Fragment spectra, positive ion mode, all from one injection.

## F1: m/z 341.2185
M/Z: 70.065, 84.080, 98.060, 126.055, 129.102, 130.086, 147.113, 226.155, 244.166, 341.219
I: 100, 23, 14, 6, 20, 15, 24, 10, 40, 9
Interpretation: [M+H]+, C16H28N4O4, NCCCCC(NC(=O)C1CCCN1C(=O)C1CCCN1)C(=O)O, prolylprolyllysine [level 2]. RT 1.2 min.
Peak assignments: 70.065 C4H8N+ pyrrolinium (proline/pyrrolidine immonium); 84.080 C5H10N+; 98.060 C5H8NO+; 126.055 C6H8NO2+; 129.102 C6H13N2O+; 130.086 C6H12NO2+; 147.113 C6H15N2O2+; 226.155 C11H20N3O2+; 244.166 C11H22N3O3+; 341.219 C16H29N4O4+ (precursor)

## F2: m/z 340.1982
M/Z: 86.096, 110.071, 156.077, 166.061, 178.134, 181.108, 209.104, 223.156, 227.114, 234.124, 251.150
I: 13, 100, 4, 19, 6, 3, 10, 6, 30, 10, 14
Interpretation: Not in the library, but it fragments like Histidinyl-Isoleucine (CCC(C)C(NC(=O)C(N)Cc1cnc[nH]1)C(=O)O) offset by +71.0371 = +C3H5NO. Likely C15H25N5O4, observed as [M+H]+. Likely change: an alanine-size residue added. The scaffold is a hypothesis. RT 1.3 min.
Peak assignments: 86.096 C5H12N+; 110.071 C5H8N3+; 156.077 C6H10N3O2+; 166.061 C7H8N3O2+; 178.134 C10H16N3+; 181.108 C8H13N4O+; 209.104 C9H13N4O2+; 223.156 C11H19N4O+; 227.114 C9H15N4O3+; 251.150 C12H19N4O2+

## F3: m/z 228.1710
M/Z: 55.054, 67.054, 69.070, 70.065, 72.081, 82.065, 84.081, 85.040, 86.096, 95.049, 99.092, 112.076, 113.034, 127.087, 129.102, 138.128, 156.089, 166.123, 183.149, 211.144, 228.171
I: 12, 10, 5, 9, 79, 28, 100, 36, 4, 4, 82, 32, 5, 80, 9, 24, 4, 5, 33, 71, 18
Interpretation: The ion is C11H22N3O2+. (p = 0.97). RT 1.3 min.
Structure candidates for C11H21N3O2 [M+H]+, most likely first: 3-(4-aminobutyl)-6-propan-2-ylpiperazine-2,5-dione, CC(C)C1NC(=O)C(CCCCN)NC1=O (in silico): 0.10; something else: 0.90
Peak assignments: 55.054 C4H7+; 67.054 C5H7+; 69.070 C5H9+; 70.065 C4H8N+; 72.081 C4H10N+; 82.065 C5H8N+; 84.081 C5H10N+; 85.040 C3H5N2O+; 86.096 C5H12N+; 99.092 C5H11N2+; 112.076 C6H10NO+; 113.034 C4H5N2O2+; 127.087 C6H11N2O+; 129.102 C6H13N2O+; 138.128 C9H16N+; 166.123 C10H16NO+; 183.149 C10H19N2O+; 211.144 C11H19N2O2+; 228.171 C11H22N3O2+ (precursor)

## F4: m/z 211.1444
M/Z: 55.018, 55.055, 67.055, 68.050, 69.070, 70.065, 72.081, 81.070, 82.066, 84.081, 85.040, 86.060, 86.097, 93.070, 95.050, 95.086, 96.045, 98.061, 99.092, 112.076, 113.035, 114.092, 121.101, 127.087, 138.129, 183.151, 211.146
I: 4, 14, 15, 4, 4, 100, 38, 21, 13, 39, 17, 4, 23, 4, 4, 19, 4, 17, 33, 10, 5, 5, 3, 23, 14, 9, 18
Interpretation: C11H19N2O2+; most likely C11H18N2O2 as [M+H]+. No structure assigned. (p = 0.92). RT 1.3 min.
Peak assignments: 55.018 C3H3O+; 55.055 C4H7+; 67.055 C5H7+; 69.070 C5H9+; 70.065 C4H8N+; 72.081 C4H10N+; 81.070 C6H9+; 82.066 C5H8N+; 84.081 C5H10N+; 85.040 C3H5N2O+; 86.060 C4H8NO+; 86.097 C5H12N+; 93.070 C7H9+; 95.086 C7H11+; 96.045 C5H6NO+; 98.061 C5H8NO+; 99.092 C5H11N2+; 112.076 C6H10NO+; 113.035 C4H5N2O2+; 114.092 C6H12NO+; 127.087 C6H11N2O+; 211.146 C11H19N2O2+ (precursor)

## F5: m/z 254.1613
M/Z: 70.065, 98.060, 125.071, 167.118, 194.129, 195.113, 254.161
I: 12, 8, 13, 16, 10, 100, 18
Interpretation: The ion is C11H20N5O2+. (p = 1.00). RT 1.3 min.
Peak assignments: 70.065 C4H8N+; 98.060 C5H8NO+; 125.071 C6H9N2O+; 167.118 C9H15N2O+; 194.129 C10H16N3O+; 195.113 C10H15N2O2+; 254.161 C11H20N5O2+ (precursor)

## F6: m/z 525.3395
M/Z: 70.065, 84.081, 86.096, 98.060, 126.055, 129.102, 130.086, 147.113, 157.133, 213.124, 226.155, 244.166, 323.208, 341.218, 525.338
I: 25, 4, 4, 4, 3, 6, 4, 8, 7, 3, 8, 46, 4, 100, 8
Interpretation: C25H45N6O6+; most likely C25H44N6O6 as [M+H]+. No structure assigned. Class: Polypeptides. (p = 0.99). RT 1.3 min.
Structure candidates for C25H44N6O6 [M+H]+, most likely first: CCC(C)C(NC(=O)C(C)N)C(=O)N1CCCC1C(=O)N1CCCC1C(=O)NC(CCCCN)C(=O)O (in silico): 0.15; CC(C)CC(NC(=O)C(C)N)C(=O)N1CCCC1C(=O)N1CCCC1C(=O)NC(CCCCN)C(=O)O (in silico): 0.09; something else: 0.76
Peak assignments: 70.065 C4H8N+; 129.102 C6H13N2O+; 147.113 C6H15N2O2+; 157.133 C8H17N2O+; 226.155 C11H20N3O2+; 244.166 C11H22N3O3+; 323.208 C16H27N4O3+; 341.218 C16H29N4O4+; 525.338 C25H45N6O6+ (precursor)

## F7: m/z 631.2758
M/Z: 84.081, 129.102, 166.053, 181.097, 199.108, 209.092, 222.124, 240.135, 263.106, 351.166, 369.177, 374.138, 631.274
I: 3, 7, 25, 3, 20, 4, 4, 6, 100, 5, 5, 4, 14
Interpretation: C26H43N6O10S+; most likely C26H42N6O10S as [M+H]+. No structure assigned. Class: Polypeptides. (p = 0.92). RT 1.4 min.
Structure candidates for C26H42N6O10S [M+H]+, most likely first: CS(=O)CCC(NC(=O)C1CCCN1C(=O)C(CCC(=O)O)NC(=O)C(CCCCN)NC(=O)C1CCC(=O)N1)C(=O)O (in silico): 0.23; something else: 0.77
Peak assignments: 129.102 C6H13N2O+; 166.053 C5H12NO3S+; 199.108 C9H15N2O3+; 222.124 C11H16N3O2+; 240.135 C11H18N3O3+; 369.177 C16H25N4O6+; 631.274 C26H43N6O10S+ (precursor)

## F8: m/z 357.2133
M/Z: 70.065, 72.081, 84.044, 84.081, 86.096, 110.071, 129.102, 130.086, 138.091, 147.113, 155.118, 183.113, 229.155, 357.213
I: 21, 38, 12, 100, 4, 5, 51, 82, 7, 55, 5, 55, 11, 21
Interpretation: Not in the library, but it fragments like PyroGlu-Pro-Lys (NCCCCC(NC(=O)C1CCCN1C(=O)C1CCC(=O)N1)C(=O)O) offset by +2.0157 = +H2. Formula C16H28N4O5, [M+H]+. Most simply two more hydrogens (a reduced form), position undetermined. The link is tentative. RT 1.4 min.
Peak assignments: 70.065 C4H8N+; 72.081 C4H10N+; 84.044 C4H6NO+; 84.081 C5H10N+; 86.096 C5H12N+; 129.102 C6H13N2O+; 130.086 C6H12NO2+; 147.113 C6H15N2O2+; 183.113 C9H15N2O2+; 357.213 C16H29N4O5+ (precursor)

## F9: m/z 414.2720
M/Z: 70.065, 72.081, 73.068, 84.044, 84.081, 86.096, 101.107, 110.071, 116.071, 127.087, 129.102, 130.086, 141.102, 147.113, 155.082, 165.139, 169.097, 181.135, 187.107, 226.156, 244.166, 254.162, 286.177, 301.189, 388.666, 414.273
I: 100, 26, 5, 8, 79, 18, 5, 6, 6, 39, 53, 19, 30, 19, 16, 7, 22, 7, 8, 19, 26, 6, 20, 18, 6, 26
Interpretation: C19H36N5O5+; most likely C19H35N5O5 as [M+H]+. No structure assigned. Class: Polypeptides. (p = 0.96). RT 1.4 min.
Structure candidates for C19H35N5O5 [M+H]+, most likely first: CC(C)CC(N)C(=O)NCC(=O)N1CCCC1C(=O)NC(CCCCN)C(=O)O (in silico): 0.13; CCC(C)C(N)C(=O)NCC(=O)N1CCCC1C(=O)NC(CCCCN)C(=O)O (in silico): 0.06; something else: 0.81
Peak assignments: 70.065 C4H8N+; 72.081 C4H10N+; 84.044 C4H6NO+; 84.081 C5H10N+; 86.096 C5H12N+; 101.107 C5H13N2+; 110.071 C5H8N3+; 116.071 C5H10NO2+; 127.087 C6H11N2O+; 129.102 C6H13N2O+; 130.086 C6H12NO2+; 141.102 C7H13N2O+; 147.113 C6H15N2O2+; 155.082 C7H11N2O2+; 165.139 C10H17N2+; 169.097 C8H13N2O2+; 187.107 C8H15N2O3+; 244.166 C11H22N3O3+; 414.273 C19H36N5O5+ (precursor)

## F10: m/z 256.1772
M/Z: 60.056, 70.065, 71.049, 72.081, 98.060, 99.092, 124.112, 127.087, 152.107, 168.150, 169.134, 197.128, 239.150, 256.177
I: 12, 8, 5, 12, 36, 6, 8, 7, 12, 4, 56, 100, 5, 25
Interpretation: C11H22N5O2+; most likely C11H21N5O2 as [M+H]+. No structure assigned. (p = 0.99). RT 1.5 min.
Structure candidates for C11H21N5O2 [M+H]+, most likely first: CC(C)C1NC(=O)C(CCCNC(=N)N)NC1=O (in silico): 0.20; something else: 0.80
Peak assignments: 70.065 C4H8N+; 71.049 C4H7O+; 72.081 C4H10N+; 98.060 C5H8NO+; 99.092 C5H11N2+; 124.112 C8H14N+; 127.087 C6H11N2O+; 152.107 C9H14NO+; 169.134 C9H17N2O+; 197.128 C10H17N2O2+; 239.150 C11H19N4O2+; 256.177 C11H22N5O2+ (precursor)

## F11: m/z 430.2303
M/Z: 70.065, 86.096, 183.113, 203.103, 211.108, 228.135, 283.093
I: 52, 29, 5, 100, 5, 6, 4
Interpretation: C18H32N5O7+; most likely C18H31N5O7 as [M+H]+. No structure assigned. (p = 1.00). RT 1.5 min.
Structure candidates for C18H31N5O7 [M+H]+, most likely first: CCC(C)C(N)C(=O)NC(CC(N)=O)C(=O)N1CCCC1C(=O)NC(CO)C(=O)O (in silico): 0.14; something else: 0.86
Peak assignments: 70.065 C4H8N+; 86.096 C5H12N+; 183.113 C9H15N2O2+; 203.103 C8H15N2O4+; 211.108 C10H15N2O3+; 228.135 C10H18N3O3+; 283.093 C12H15N2O6+

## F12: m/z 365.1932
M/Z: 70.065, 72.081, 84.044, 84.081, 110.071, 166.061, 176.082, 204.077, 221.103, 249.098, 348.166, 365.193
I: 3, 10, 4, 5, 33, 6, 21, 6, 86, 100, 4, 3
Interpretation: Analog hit: Thyrotropin releasing hormone | N=C(O)C1CCCN1C(=O)C(Cc1cnc[nH]1)N=C(O)C1CCC(O)=N1 | [M+H]+ | delta +2.0157 | +H2. So [M+H]+ of C16H24N6O4. Reads as two more hydrogens (a reduced form). Treat the relationship as a lead only. RT 1.5 min.
Peak assignments: 70.065 C4H8N+; 72.081 C4H10N+; 84.044 C4H6NO+; 110.071 C5H8N3+; 166.061 C7H8N3O2+; 176.082 C9H10N3O+; 204.077 C10H10N3O2+; 221.103 C10H13N4O2+; 249.098 C11H13N4O3+; 365.193 C16H25N6O4+ (precursor)

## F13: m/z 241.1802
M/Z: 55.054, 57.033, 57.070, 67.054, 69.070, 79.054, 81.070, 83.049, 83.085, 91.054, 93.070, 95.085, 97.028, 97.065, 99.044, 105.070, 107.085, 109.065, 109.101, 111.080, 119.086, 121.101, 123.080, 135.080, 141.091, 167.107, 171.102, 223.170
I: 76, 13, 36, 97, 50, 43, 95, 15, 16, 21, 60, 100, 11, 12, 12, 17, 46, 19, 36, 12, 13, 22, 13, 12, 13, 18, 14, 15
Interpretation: Precursor ion composition C14H25O3+; no structure assigned. RT 1.5 min.
Peak assignments: 55.054 C4H7+; 57.033 C3H5O+; 57.070 C4H9+; 67.054 C5H7+; 69.070 C5H9+; 79.054 C6H7+; 81.070 C6H9+; 83.049 C5H7O+; 83.085 C6H11+; 91.054 C7H7+; 93.070 C7H9+; 95.085 C7H11+; 97.028 C5H5O2+; 97.065 C6H9O+; 99.044 C5H7O2+; 105.070 C8H9+; 107.085 C8H11+; 109.065 C7H9O+; 109.101 C8H13+; 111.080 C7H11O+; 119.086 C9H11+; 121.101 C9H13+; 123.080 C8H11O+; 141.091 C8H13O2+; 167.107 C10H15O2+; 171.102 C9H15O3+; 223.170 C14H23O2+

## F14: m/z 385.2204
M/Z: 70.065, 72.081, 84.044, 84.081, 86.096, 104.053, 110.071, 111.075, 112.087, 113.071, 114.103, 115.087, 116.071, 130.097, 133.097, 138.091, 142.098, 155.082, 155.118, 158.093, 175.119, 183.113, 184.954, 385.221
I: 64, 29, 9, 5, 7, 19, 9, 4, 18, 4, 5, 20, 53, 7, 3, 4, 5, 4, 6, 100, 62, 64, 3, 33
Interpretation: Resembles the [M+H]+ spectrum of Pyroglutamylisoleucylarginine (CCC(C)C(NC(=O)C1CCC(=O)N1)C(=O)NC(CCCN=C(N)N)C(=O)O, m/z 399.2350); the precursor differs by -CH2. Likely C16H28N6O5, observed as [M+H]+. Likely change: one CH2 fewer (demethylated form or lower homolog). Treat the relationship as a lead only. RT 1.5 min.
Peak assignments: 70.065 C4H8N+; 72.081 C4H10N+; 84.044 C4H6NO+; 84.081 C5H10N+; 86.096 C5H12N+; 110.071 C5H8N3+; 112.087 C5H10N3+; 113.071 C5H9N2O+; 114.103 C5H12N3+; 115.087 C5H11N2O+; 116.071 C5H10NO2+; 130.097 C5H12N3O+; 133.097 C5H13N2O2+; 142.098 C6H12N3O+; 155.118 C8H15N2O+; 158.093 C6H12N3O2+; 175.119 C6H15N4O2+; 183.113 C9H15N2O2+; 385.221 C16H29N6O5+ (precursor)

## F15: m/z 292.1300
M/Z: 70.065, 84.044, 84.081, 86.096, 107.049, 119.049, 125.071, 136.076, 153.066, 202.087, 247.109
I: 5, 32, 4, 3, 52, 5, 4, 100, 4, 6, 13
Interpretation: The ion is C14H18N3O4+. (p = 1.00). RT 1.6 min.
Structure candidates for C14H17N3O4 [M+H]+, most likely first: NC(=O)CCC1NC(=O)C(Cc2ccc(O)cc2)NC1=O (in silico): 0.12; something else: 0.88
Peak assignments: 70.065 C4H8N+; 84.044 C4H6NO+; 107.049 C7H7O+; 119.049 C8H7O+; 136.076 C8H10NO+; 202.087 C12H12NO2+; 247.109 C13H15N2O3+

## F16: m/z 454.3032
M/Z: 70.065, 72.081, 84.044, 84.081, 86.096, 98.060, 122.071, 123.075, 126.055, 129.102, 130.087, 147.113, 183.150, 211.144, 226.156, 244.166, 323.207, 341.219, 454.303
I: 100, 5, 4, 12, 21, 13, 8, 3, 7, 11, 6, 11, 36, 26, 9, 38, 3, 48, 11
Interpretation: C22H40N5O5+; most likely C22H39N5O5 as [M+H]+. No structure assigned. (p = 0.99). RT 1.6 min.
Structure candidates for C22H39N5O5 [M+H]+, most likely first: CCC(C)C(N)C(=O)N1CCCC1C(=O)N1CCCC1C(=O)NC(CCCCN)C(=O)O (in silico): 0.20; something else: 0.80
Peak assignments: 70.065 C4H8N+; 72.081 C4H10N+; 84.044 C4H6NO+; 84.081 C5H10N+; 86.096 C5H12N+; 98.060 C5H8NO+; 122.071 C6H8N3+; 126.055 C6H8NO2+; 129.102 C6H13N2O+; 130.087 C6H12NO2+; 147.113 C6H15N2O2+; 183.150 C10H19N2O+; 211.144 C11H19N2O2+; 226.156 C11H20N3O2+; 244.166 C11H22N3O3+; 454.303 C22H40N5O5+ (precursor)

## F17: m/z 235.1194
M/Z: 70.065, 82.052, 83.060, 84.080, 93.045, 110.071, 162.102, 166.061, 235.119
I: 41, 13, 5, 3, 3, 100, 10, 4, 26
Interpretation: Level 2: Cyclo(his-pro) | C11H14N4O2 | [M+H]+ | O=C1NC(Cc2cnc[nH]2)C(=O)N2CCCC12. RT 1.6 min.
Peak assignments: 70.065 C4H8N+; 83.060 C4H7N2+; 93.045 C5H5N2+; 110.071 C5H8N3+; 162.102 C9H12N3+; 166.061 C7H8N3O2+; 235.119 C11H15N4O2+ (precursor)

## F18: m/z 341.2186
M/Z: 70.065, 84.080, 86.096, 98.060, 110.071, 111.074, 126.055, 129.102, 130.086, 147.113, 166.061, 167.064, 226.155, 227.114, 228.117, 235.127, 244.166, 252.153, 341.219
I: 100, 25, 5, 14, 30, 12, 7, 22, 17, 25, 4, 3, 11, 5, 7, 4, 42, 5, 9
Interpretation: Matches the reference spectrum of prolylprolyllysine. Formula C16H28N4O4, ion [M+H]+, structure NCCCCC(NC(=O)C1CCCN1C(=O)C1CCCN1)C(=O)O. May be an in-source fragment of F16. RT 1.6 min.
Peak assignments: 70.065 C4H8N+ pyrrolinium (proline/pyrrolidine immonium); 84.080 C5H10N+; 98.060 C5H8NO+; 110.071 C5H8N3+; 126.055 C6H8NO2+; 129.102 C6H13N2O+; 130.086 C6H12NO2+; 147.113 C6H15N2O2+; 226.155 C11H20N3O2+; 244.166 C11H22N3O3+; 341.219 C16H29N4O4+ (precursor)

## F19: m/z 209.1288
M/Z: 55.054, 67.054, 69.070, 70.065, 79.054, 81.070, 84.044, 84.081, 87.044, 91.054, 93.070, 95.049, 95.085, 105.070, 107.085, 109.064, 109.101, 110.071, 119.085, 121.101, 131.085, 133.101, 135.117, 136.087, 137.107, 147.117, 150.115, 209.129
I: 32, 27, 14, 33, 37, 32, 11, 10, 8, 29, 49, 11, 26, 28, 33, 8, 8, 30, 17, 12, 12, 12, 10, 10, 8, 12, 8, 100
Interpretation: The ion is C11H17N2O2+. This ion alone may not settle the call. (p = 0.92). RT 1.7 min.
Peak assignments: 55.054 C4H7+; 67.054 C5H7+; 69.070 C5H9+; 70.065 C4H8N+; 79.054 C6H7+; 81.070 C6H9+; 84.044 C4H6NO+; 84.081 C5H10N+; 87.044 C4H7O2+; 91.054 C7H7+; 93.070 C7H9+; 95.049 C6H7O+; 95.085 C7H11+; 105.070 C8H9+; 107.085 C8H11+; 109.064 C7H9O+; 109.101 C8H13+; 119.085 C9H11+; 121.101 C9H13+; 131.085 C10H11+; 133.101 C10H13+; 135.117 C10H15+; 137.107 C8H13N2+; 150.115 C9H14N2+•; 209.129 C11H17N2O2+ (precursor)

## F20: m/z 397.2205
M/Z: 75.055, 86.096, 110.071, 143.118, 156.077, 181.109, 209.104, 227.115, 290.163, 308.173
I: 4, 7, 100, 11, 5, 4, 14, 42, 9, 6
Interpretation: C17H29N6O5+; most likely C17H28N6O5 as [M+H]+. No structure assigned. (p = 1.00). RT 1.7 min.
Structure candidates for C17H28N6O5 [M+H]+, most likely first: CC(C)CC(NC(=O)CN)C(=O)NC(Cc1cnc[nH]1)C(=O)NC(C)C(=O)O (in silico): 0.12; CCC(C)C(NC(=O)CN)C(=O)NC(Cc1cnc[nH]1)C(=O)NC(C)C(=O)O (in silico): 0.10; something else: 0.78
Peak assignments: 86.096 C5H12N+; 110.071 C5H8N3+; 143.118 C7H15N2O+; 156.077 C6H10N3O2+; 209.104 C9H13N4O2+; 227.115 C9H15N4O3+

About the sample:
Species: Escherichia coli
Mass spectrometer: Orbitrap ID-X
Medium: LB
Extract: methanol pellet extraction
Method: Orbitrap ID-X LC-MS/MS
Study: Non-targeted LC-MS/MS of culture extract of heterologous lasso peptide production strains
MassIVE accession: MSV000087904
